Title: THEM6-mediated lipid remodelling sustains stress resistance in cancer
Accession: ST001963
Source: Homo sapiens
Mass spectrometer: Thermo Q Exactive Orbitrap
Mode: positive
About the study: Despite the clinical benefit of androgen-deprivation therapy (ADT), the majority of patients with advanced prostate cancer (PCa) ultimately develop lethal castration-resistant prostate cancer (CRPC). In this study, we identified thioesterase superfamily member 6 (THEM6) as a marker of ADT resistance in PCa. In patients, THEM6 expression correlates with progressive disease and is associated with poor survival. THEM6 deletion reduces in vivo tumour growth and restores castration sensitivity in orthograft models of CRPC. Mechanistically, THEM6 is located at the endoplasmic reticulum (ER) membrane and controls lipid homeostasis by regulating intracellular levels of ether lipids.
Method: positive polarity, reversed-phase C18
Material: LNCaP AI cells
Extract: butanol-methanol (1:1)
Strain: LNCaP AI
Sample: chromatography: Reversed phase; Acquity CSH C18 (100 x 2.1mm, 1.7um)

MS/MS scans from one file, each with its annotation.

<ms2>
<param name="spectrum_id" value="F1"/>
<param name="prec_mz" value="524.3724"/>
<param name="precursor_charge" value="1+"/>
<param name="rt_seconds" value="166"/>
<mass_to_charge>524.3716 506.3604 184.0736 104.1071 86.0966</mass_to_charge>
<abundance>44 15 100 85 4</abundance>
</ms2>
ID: Lipid: LPC 18:0 (C26H54NO7P, [M+H]+).

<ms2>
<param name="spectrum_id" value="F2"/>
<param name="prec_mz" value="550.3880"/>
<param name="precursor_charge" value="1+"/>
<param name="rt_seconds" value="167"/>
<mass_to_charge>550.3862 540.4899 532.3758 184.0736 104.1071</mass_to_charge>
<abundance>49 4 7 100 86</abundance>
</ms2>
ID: Main product ions: 184.0736 C5H15NO4P+, 104.1071 C5H14NO+. [M+H]+ of LPC 20:1, C28H56NO7P. Confidence 0.94.

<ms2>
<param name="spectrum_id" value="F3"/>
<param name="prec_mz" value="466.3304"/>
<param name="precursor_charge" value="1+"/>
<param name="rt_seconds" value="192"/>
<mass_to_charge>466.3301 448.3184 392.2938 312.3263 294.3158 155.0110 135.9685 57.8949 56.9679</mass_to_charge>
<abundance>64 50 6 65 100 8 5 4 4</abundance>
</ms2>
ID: Fragments: 312.3263 C20H42NO+, 294.3158 C20H40N+. Ion C23H49NO6P+, likely [M+H]+ of C23H48NO6P; structure open. Class: Glycerophospholipids. Confidence 0.98.

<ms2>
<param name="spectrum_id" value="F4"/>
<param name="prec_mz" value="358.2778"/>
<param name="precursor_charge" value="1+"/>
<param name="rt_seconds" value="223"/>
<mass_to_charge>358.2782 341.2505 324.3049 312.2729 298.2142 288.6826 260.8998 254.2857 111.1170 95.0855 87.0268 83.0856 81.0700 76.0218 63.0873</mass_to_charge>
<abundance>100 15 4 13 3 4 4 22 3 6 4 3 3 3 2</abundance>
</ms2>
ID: Fragment formulas: 341.2505 C20H37O2S+, 312.2729 C19H38NS+, 254.2857 C17H36N+. Ion C20H40NO2S+, likely [M+H]+ of C20H39NO2S; structure open. Class: Carboxylic acids and derivatives. Confidence 0.75.
Structure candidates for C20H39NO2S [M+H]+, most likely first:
- CCCCCCCCCCCCCCCCC1NC(C(=O)O)CS1 (in silico) (14%)
- CCCCCCCCC=CCCCCCCCNC(CS)C(=O)O (in silico) (6%)
- other (80%)

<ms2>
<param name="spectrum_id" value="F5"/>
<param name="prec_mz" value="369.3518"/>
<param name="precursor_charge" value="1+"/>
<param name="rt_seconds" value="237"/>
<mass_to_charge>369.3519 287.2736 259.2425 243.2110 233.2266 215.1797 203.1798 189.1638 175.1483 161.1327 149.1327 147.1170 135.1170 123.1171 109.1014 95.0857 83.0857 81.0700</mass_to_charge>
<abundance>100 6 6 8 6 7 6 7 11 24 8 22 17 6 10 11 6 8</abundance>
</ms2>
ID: Composition C27H45+; not identified further. Class: Steroids and steroid derivatives. Confidence 1.00.

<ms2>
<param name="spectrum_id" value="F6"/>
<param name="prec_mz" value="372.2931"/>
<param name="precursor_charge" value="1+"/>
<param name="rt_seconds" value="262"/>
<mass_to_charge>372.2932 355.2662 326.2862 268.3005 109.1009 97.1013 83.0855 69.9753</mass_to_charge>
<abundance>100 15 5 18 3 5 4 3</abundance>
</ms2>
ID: Fragments: 355.2662 C21H39O2S+, 268.3005 C18H38N+. Ion C21H42NO2S+, likely [M+H]+ of C21H41NO2S; structure open. Class: Carboxylic acids and derivatives. Confidence 0.93.
Structure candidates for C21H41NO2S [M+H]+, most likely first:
- CCCCCCCCCCCCCCCCCC1NC(C(=O)O)CS1 (in silico) (22%)
- other (78%)

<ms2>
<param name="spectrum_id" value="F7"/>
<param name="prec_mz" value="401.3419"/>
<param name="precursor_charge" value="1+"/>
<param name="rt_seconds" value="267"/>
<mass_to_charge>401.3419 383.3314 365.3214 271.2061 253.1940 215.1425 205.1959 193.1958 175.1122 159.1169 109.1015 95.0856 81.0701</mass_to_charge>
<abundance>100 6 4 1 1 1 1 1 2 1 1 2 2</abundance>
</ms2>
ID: Fragments: 383.3314 C27H43O+, 365.3214 C27H41+, 175.1122 C12H15O+. Composition C27H45O2+; not identified further. Class: Steroids and steroid derivatives. Confidence 1.00.

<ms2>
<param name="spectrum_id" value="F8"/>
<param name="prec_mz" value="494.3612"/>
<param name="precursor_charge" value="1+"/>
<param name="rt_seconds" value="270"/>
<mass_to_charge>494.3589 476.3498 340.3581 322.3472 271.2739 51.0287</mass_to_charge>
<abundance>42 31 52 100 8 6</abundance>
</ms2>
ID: [M+H]+ of LPE O-20:1, C25H52NO6P. Confidence 0.90.

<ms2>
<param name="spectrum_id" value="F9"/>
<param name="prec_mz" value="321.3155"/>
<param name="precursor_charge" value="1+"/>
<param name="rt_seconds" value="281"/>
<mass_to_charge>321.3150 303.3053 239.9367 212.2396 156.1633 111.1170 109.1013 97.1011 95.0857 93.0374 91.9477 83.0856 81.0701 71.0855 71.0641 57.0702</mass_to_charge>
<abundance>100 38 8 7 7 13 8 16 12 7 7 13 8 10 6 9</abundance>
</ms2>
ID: Peaks explained: 303.3053 C22H39+, 97.1011 C7H13+. Composition C22H41O+; not identified further. Confidence 0.99.

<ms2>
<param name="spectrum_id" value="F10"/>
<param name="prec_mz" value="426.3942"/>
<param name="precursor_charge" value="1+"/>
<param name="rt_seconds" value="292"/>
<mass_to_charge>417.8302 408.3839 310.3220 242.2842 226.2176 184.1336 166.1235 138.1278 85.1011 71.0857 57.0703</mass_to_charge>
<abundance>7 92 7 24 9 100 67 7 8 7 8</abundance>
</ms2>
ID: Ion C26H52NO3+, likely [M+H]+ of C26H51NO3; structure open. Class: Fatty Acyls. Confidence 0.92.
Structure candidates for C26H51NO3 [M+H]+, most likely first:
- CCCCCCCCCCCCCCCCNC(=O)CCCCCCCCC(=O)O (in silico) (20%)
- other (80%)

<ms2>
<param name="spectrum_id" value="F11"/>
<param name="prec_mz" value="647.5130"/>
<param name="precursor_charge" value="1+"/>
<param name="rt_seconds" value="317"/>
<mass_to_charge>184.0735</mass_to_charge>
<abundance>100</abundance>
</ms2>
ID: Lipid: SM 30:1;O2 (C35H71N2O6P, [M+H]+).

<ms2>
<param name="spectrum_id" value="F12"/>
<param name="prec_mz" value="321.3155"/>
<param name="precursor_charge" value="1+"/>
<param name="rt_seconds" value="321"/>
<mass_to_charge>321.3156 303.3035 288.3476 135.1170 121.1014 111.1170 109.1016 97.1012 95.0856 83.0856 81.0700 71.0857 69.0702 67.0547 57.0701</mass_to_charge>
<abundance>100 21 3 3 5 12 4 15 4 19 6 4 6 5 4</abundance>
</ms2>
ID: Composition C22H41O+; not identified further. Confidence 0.99.

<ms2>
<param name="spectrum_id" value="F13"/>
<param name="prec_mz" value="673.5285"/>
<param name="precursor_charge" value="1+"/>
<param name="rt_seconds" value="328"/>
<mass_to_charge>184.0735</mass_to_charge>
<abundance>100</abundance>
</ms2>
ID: Ion C37H74N2O6P+, likely [M+H]+ of C37H73N2O6P; structure open. Class: Sphingolipids. Confidence 0.94.

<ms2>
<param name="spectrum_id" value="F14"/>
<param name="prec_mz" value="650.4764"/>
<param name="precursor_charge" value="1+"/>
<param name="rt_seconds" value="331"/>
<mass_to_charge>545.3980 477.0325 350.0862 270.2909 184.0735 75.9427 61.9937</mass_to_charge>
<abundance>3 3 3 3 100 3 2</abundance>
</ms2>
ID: Level 3: PC 26:0 | C34H68NO8P | [M+H]+.

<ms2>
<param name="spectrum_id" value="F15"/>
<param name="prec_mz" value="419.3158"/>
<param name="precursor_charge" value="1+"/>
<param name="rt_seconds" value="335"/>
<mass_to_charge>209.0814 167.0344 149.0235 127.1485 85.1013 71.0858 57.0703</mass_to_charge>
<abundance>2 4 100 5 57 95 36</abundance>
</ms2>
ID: The ion is best explained as C26H43O4+.

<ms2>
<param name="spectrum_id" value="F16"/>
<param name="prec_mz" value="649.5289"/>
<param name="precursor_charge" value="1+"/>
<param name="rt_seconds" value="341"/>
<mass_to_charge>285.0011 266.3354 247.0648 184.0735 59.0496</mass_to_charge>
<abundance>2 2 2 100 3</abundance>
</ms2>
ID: [M+H]+ of SM 30:0;O2, C35H73N2O6P (rule-based lipid annotation).

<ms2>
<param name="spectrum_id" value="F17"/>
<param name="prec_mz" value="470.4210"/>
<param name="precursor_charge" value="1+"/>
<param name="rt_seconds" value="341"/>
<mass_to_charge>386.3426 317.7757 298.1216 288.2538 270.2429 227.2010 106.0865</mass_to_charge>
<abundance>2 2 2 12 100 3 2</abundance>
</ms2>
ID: Fragment formulas: 288.2538 C16H34NO3+, 270.2429 C16H32NO2+. Ion C28H56NO4+, likely [M+H]+ of C28H55NO4; structure open. Class: Fatty Acyls. Confidence 1.00.
Structure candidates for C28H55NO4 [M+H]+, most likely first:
- 2-[dodecanoyl(2-hydroxyethyl)amino]ethyl dodecanoate, CCCCCCCCCCCC(=O)OCCN(CCO)C(=O)CCCCCCCCCCC (43%)
- 2-(2-dodecanoyloxyethylamino)ethyl dodecanoate, CCCCCCCCCCCC(=O)OCCNCCOC(=O)CCCCCCCCCCC (8%)
- other (49%)

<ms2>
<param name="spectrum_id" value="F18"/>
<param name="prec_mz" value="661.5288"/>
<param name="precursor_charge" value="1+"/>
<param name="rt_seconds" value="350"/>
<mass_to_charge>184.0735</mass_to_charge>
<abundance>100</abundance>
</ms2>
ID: Level 3: SM 31:1;O2 | C36H73N2O6P | [M+H]+.

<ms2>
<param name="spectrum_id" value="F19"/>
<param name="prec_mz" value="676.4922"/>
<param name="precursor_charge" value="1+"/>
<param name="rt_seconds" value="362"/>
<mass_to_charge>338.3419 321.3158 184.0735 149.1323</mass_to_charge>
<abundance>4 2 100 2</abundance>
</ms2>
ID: PC 28:1, C36H70NO8P, [M+H]+; phosphatidylcholine by its class-specific fragments.

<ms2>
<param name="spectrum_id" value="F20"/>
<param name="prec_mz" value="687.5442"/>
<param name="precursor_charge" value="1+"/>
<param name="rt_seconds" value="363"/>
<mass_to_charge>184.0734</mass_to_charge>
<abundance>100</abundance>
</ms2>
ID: Level 3: SM 33:2;O2 | C38H75N2O6P | [M+H]+.

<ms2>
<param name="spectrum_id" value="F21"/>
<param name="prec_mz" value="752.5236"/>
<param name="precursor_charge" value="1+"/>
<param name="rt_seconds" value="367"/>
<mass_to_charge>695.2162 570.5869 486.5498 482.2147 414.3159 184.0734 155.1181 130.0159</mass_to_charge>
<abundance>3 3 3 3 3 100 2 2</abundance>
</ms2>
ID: PC 34:5, C42H74NO8P, [M+H]+; phosphatidylcholine by its class-specific fragments.

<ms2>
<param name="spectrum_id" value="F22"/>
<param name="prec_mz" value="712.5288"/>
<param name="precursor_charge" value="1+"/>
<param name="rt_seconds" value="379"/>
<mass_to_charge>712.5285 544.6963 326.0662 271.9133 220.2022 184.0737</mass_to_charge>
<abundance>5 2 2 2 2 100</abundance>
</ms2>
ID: [M+H]+ of PC O-32:4, C40H74NO7P (rule-based lipid annotation).

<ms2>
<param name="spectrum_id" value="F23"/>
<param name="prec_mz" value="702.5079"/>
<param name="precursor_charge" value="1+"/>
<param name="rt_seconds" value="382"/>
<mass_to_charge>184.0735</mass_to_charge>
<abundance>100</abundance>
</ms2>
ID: Lipid: PC 30:2 (C38H72NO8P, [M+H]+).

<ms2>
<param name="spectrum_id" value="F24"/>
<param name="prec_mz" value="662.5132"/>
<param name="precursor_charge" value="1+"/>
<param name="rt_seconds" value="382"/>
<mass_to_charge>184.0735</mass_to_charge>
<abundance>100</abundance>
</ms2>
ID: Ion C36H73NO7P+, likely [M+H]+ of C36H72NO7P; structure open. Class: Glycerophospholipids. Confidence 0.94.

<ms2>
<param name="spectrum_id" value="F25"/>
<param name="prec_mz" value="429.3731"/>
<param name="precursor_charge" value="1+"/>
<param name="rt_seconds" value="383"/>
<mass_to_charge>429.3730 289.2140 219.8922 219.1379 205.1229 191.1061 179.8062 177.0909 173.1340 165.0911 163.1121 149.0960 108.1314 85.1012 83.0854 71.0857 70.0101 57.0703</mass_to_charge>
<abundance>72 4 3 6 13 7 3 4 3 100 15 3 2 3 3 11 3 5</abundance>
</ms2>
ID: Peaks explained: 165.0911 C10H13O2+, 163.1121 C11H15O+. Composition C29H49O2+; not identified further. Class: Prenol lipids. Confidence 0.99.

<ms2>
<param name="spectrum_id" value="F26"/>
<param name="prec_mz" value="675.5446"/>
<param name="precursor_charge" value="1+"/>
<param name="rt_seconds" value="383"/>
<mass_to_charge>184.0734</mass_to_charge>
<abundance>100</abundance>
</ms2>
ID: Ion C37H76N2O6P+, likely [M+H]+ of C37H75N2O6P; structure open. Confidence 0.95.

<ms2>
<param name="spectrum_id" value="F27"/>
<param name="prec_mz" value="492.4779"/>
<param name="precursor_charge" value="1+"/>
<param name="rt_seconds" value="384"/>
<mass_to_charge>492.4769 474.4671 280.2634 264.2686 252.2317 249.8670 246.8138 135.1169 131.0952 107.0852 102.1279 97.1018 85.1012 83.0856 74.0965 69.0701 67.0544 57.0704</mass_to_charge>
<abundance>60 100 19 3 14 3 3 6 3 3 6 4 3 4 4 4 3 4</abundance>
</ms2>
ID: Tentative composition C32H62NO2+. Confidence 0.79.

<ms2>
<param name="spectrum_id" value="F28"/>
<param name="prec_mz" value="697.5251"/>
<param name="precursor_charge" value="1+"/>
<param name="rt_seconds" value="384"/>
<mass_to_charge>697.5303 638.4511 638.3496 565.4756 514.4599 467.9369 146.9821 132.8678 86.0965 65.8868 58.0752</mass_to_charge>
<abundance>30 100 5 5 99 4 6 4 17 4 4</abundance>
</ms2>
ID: Fragment formulas: 638.4511 C34H66NNaO6P+, 146.9821 C2H5NaO4P+, 86.0965 C5H12N+. [M+Na]+ of SM 32:1;O2, C37H75N2O6P. Confidence 0.95.

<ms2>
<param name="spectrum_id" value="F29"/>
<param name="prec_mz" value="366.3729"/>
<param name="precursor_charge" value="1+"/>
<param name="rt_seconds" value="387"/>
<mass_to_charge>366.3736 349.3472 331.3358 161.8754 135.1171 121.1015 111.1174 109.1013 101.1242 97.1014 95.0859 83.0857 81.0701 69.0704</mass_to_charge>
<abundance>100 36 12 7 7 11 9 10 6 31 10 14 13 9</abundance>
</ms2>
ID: Peaks explained: 349.3472 C24H45O+, 97.1014 C7H13+. Composition C24H48NO+; not identified further. Confidence 1.00.
